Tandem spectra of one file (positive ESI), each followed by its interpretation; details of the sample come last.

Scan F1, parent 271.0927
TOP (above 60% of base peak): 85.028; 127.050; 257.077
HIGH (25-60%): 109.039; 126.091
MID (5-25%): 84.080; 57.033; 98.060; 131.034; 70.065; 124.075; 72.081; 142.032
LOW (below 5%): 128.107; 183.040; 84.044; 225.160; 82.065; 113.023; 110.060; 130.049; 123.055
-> Composition C11H15N2O6+; not identified further. Confidence 0.98. Elutes at 1.6 min.
Peak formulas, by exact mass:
- 57.033 C3H5O+
- 70.065 C4H8N+
- 72.081 C4H10N+ (loss of C7H5NO6)
- 84.080 C5H10N+ (loss of C6H5NO6)
- 85.028 C4H5O2+ (loss of C7H10N2O4)
- 98.060 C5H8NO+ (loss of C6H7NO5)
- 109.039 C5H5N2O+ (loss of C6H10O5)
- 124.075 C7H10NO+ (loss of C4H5NO5)
- 126.091 C7H12NO+ (loss of C4H3NO5)
- 127.050 C5H7N2O2+ (loss of C6H8O4)
- 131.034 C5H7O4+ (loss of C6H8N2O2)
- 257.077 C10H13N2O6+ (loss of CH2)

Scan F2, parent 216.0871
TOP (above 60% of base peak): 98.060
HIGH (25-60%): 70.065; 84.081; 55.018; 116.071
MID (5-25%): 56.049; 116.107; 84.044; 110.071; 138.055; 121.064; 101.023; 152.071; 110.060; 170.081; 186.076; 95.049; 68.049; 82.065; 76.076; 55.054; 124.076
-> Likely formula C9H13NO5 ([M+H]+, ion C9H14NO5+). Confidence 0.74. Elutes at 1.6 min.
Peak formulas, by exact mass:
- 55.018 C3H3O+ (loss of C6H11NO4)
- 55.054 C4H7+ (loss of C5H7NO5)
- 56.049 C3H6N+ (loss of C6H8O5)
- 68.049 C4H6N+ (loss of C5H8O5)
- 70.065 C4H8N+ (loss of C5H6O5)
- 76.076 C3H10NO+ (loss of C6H4O4)
- 82.065 C5H8N+ (loss of C4H6O5)
- 84.044 C4H6NO+ (loss of C5H8O4)
- 84.081 C5H10N+ (loss of C4H4O5)
- 95.049 C6H7O+ (loss of C3H7NO4)
- 98.060 C5H8NO+ (loss of C4H6O4)
- 101.023 C4H5O3+ (loss of C5H9NO2)
- 110.060 C6H8NO+ (loss of C3H6O4)
- 116.071 C5H10NO2+ (loss of C4H4O3)
- 116.107 C6H14NO+ (loss of C3O4)
- 121.064 C8H9O+ (loss of CH5NO4)
- 124.076 C7H10NO+ (loss of C2H4O4)
- 138.055 C7H8NO2+ (loss of C2H6O3)
- 152.071 C8H10NO2+ (loss of CH2O2 + H2O)
- 170.081 C8H12NO3+ (loss of CH2O2)
- 186.076 C8H12NO4+ (loss of CH2O)

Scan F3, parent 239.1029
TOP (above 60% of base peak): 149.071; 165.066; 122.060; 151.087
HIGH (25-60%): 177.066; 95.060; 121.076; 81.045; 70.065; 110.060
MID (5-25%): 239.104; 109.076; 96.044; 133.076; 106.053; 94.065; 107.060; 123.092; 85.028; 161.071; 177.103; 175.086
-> Likely formula C11H14N2O4 ([M+H]+, ion C11H15N2O4+). Confidence 0.84. Elutes at 1.6 min.
Candidates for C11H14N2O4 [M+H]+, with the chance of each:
- CN=CC1=C(C(=O)O)N2C(=O)C(C(C)O)C2C1: 0.06
- CC1(C(=O)O)N=C2C=CC=CN2C(C)(O)C1O: 0.04
- none of these: 0.90
Peak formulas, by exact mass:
- 70.065 C4H8N+ (loss of C7H7NO4)
- 81.045 C4H5N2+ (loss of C7H10O4)
- 85.028 C4H5O2+ (loss of C7H10N2O2)
- 94.065 C6H8N+ (loss of C5H7NO4)
- 95.060 C5H7N2+ (loss of C6H8O4)
- 96.044 C5H6NO+ (loss of C6H9NO3)
- 106.053 C6H6N2+•
- 107.060 C6H7N2+ (loss of C5H8O4)
- 109.076 C6H9N2+ (loss of C5H6O4)
- 110.060 C6H8NO+ (loss of C5H7NO3)
- 121.076 C7H9N2+ (loss of C4H6O4)
- 122.060 C7H8NO+ (loss of C4H7NO3)
- 123.092 C7H11N2+ (loss of C4H4O4)
- 133.076 C8H9N2+ (loss of C3H6O4)
- 149.071 C8H9N2O+ (loss of C3H6O3)
- 151.087 C8H11N2O+ (loss of C3H4O3)
- 161.071 C9H9N2O+ (loss of C2H6O3)
- 165.066 C8H9N2O2+ (loss of C3H6O2)
- 175.086 C10H11N2O+ (loss of CH2O2 + H2O)
- 177.066 C9H9N2O2+ (loss of C2H6O2)
- 177.103 C10H13N2O+ (loss of CH2O3)
- 239.104 precursor

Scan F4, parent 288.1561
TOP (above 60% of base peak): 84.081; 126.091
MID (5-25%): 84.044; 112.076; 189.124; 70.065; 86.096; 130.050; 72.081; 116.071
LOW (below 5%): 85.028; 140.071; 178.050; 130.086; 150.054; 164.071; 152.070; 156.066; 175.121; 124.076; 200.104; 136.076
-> Likely formula C12H21N3O5 ([M+H]+, ion C12H22N3O5+). Confidence 0.95. Elutes at 1.6 min.
Candidates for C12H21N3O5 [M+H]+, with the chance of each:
- CC(=O)NCCCCC(NC(=O)CNC(C)=O)C(=O)O (in silico): 0.18
- none of these: 0.82
Peak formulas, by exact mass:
- 70.065 C4H8N+
- 72.081 C4H10N+
- 84.044 C4H6NO+
- 84.081 C5H10N+
- 85.028 C4H5O2+
- 86.096 C5H12N+
- 112.076 C6H10NO+ (loss of C6H12N2O4)
- 116.071 C5H10NO2+ (loss of C7H12N2O3)
- 126.091 C7H12NO+ (loss of C5H10N2O4)
- 130.050 C5H8NO3+ (loss of C7H14N2O2)
- 189.124 C8H17N2O3+ (loss of C4H5NO2)

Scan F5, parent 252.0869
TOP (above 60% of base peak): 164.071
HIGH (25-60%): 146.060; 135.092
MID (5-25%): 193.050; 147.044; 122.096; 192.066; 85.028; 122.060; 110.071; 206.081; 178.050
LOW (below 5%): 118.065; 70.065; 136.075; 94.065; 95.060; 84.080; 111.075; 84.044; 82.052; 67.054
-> Likely formula C12H13NO5 ([M+H]+, ion C12H14NO5+). Confidence 0.84. Elutes at 1.6 min.
Candidates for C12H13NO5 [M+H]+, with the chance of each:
- 2-acetamido-3-(3-formyl-4-hydroxyphenyl)propanoic acid, CC(=O)NC(Cc1ccc(O)c(C=O)c1)C(=O)O: 0.42
- 2-(4-acetamidophenyl)butanedioic acid, CC(=O)Nc1ccc(C(CC(=O)O)C(=O)O)cc1: 0.03
- none of these: 0.55
Peak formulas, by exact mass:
- 70.065 C4H8N+ (loss of C8H6O5)
- 85.028 C4H5O2+ (loss of C8H9NO3)
- 118.065 C8H8N+ (loss of C4H6O5)
- 122.060 C7H8NO+ (loss of C5H6O4)
- 122.096 C8H12N+ (loss of C4H2O5)
- 146.060 C9H8NO+ (loss of C3H6O4)
- 147.044 C9H7O2+ (loss of C3H7NO3)
- 164.071 C9H10NO2+ (loss of C3H4O3)
- 178.050 C9H8NO3+ (loss of C3H6O2)
- 192.066 C10H10NO3+ (loss of C2H4O2)
- 193.050 C10H9O4+ (loss of C2H5NO)
- 206.081 C11H12NO3+ (loss of CH2O2)

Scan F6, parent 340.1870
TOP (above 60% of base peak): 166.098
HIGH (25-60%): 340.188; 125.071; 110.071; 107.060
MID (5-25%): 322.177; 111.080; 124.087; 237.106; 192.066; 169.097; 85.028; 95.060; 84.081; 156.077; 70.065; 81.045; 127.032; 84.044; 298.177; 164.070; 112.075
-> Tentative composition C16H26N3O5+. Confidence 0.65. Elutes at 1.6 min.
Peak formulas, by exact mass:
- 70.065 C4H8N+
- 81.045 C4H5N2+
- 84.044 C4H6NO+
- 84.081 C5H10N+
- 85.028 C4H5O2+
- 95.060 C5H7N2+
- 107.060 C6H7N2+
- 110.071 C5H8N3+
- 111.080 C7H11O+
- 124.087 C6H10N3+
- 125.071 C6H9N2O+
- 156.077 C6H10N3O2+ (loss of C10H16O3)
- 164.070 C9H10NO2+ (loss of C7H16N2O3)
- 166.098 C8H12N3O+ (loss of C8H14O4)
- 169.097 C8H13N2O2+ (loss of C8H13NO3)
- 192.066 C10H10NO3+ (loss of C6H16N2O2)
- 298.177 C14H24N3O4+ (loss of C2H2O)
- 322.177 C16H24N3O4+ (loss of H2O)
- 340.188 precursor

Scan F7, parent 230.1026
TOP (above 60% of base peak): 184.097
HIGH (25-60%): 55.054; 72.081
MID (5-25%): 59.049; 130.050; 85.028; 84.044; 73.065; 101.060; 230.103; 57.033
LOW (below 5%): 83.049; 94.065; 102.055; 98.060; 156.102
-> Composition C10H16NO5+; not identified further. Confidence 1.00. Elutes at 1.7 min.
Peak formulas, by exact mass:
- 55.054 C4H7+ (loss of C6H9NO5)
- 57.033 C3H5O+ (loss of C7H11NO4)
- 59.049 C3H7O+ (loss of C7H9NO4)
- 72.081 C4H10N+ (loss of C6H6O5)
- 73.065 C4H9O+ (loss of C6H7NO4)
- 83.049 C5H7O+ (loss of C5H9NO4)
- 84.044 C4H6NO+ (loss of C6H10O4)
- 85.028 C4H5O2+ (loss of C6H11NO3)
- 94.065 C6H8N+ (loss of C4H8O5)
- 101.060 C5H9O2+ (loss of C5H7NO3)
- 130.050 C5H8NO3+ (loss of C5H8O2)
- 184.097 C9H14NO3+ (loss of CH2O2)
- 230.103 precursor

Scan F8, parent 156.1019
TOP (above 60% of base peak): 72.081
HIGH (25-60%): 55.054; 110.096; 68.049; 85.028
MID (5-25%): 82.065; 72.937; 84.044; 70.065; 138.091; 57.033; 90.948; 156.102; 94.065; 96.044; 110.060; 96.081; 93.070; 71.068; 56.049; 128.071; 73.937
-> Composition C8H14NO2+; not identified further. Confidence 0.99. Elutes at 1.7 min.
Peak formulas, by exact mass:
- 55.054 C4H7+ (loss of C4H7NO2)
- 56.049 C3H6N+ (loss of C5H8O2)
- 57.033 C3H5O+ (loss of C5H9NO)
- 68.049 C4H6N+ (loss of C4H8O2)
- 70.065 C4H8N+ (loss of C4H6O2)
- 72.081 C4H10N+ (loss of C4H4O2)
- 82.065 C5H8N+ (loss of C3H6O2)
- 84.044 C4H6NO+ (loss of C4H8O)
- 85.028 C4H5O2+ (loss of C4H9N)
- 93.070 C7H9+ (loss of CH5NO2)
- 94.065 C6H8N+ (loss of C2H6O2)
- 96.044 C5H6NO+ (loss of C3H8O)
- 96.081 C6H10N+ (loss of C2H4O2)
- 110.060 C6H8NO+ (loss of C2H6O)
- 110.096 C7H12N+ (loss of CH2O2)
- 128.071 C6H10NO2+ (loss of C2H4)
- 138.091 C8H12NO+ (loss of H2O)
- 156.102 precursor

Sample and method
Organism: Amycolatopsis japonicum
Instrument: Orbitrap ID-X
Study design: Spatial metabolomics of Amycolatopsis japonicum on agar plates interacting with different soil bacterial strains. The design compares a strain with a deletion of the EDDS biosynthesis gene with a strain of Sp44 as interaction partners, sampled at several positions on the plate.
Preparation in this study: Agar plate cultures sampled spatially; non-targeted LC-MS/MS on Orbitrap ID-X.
Genotype: EDDS gene deletion mutant
Setting: agar plate
Data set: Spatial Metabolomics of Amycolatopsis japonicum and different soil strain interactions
Tags: Amycolatopsis japonicum, Soil bacteria, Metabolic interaction
Accession: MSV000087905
